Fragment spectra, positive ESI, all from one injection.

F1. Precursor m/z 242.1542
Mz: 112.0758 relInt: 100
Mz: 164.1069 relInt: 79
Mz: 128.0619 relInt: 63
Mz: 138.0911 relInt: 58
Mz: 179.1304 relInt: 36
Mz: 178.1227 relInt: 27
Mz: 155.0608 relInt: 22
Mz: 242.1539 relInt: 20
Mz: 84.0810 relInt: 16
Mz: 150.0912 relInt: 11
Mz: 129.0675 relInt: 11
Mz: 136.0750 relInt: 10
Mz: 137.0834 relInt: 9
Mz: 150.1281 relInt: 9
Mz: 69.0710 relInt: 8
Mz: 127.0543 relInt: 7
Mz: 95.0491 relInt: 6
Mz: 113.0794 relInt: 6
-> Fragment formulas: 164.1069 C10H14NO+, 138.0911 C8H12NO+, 112.0758 C6H10NO+. Composition C16H20NO+; not identified further. Class: Piperidines. Estimated probability 0.98. tR 6.1 min.

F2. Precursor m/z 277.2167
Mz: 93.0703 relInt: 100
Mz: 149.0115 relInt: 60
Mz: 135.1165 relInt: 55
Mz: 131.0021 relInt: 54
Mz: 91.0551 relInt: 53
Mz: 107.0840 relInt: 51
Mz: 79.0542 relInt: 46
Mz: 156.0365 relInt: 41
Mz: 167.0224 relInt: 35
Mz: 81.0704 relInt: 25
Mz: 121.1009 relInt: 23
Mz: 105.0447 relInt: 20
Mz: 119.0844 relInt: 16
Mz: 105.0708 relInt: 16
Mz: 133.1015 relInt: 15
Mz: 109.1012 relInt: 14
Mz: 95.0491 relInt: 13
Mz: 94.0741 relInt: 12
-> Assigned ions: 135.1165 C10H15+, 121.1009 C9H13+, 93.0703 C7H9+, 91.0551 C7H7+, 81.0704 C6H9+, 79.0542 C6H7+. Composition C18H29O2+; not identified further. Estimated probability 0.97. tR 6.8 min.

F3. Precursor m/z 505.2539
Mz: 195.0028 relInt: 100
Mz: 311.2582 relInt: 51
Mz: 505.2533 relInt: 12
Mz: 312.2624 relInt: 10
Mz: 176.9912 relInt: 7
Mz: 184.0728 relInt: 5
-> Main product ions: 311.2582 C19H35O3+, 195.0028 C3H9NaO6P+. C22H43NaO9P+; most likely C22H43O9P as [M+Na]+. No structure assigned. Class: Glycerophospholipids. Estimated probability 0.98. tR 6.9 min.

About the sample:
Source given for the study: food metagenome
MS platform: maXis
Method: dilution 1x
Material: lemon balm
Dataset: GFOP - subsets - Qemistree
Accession: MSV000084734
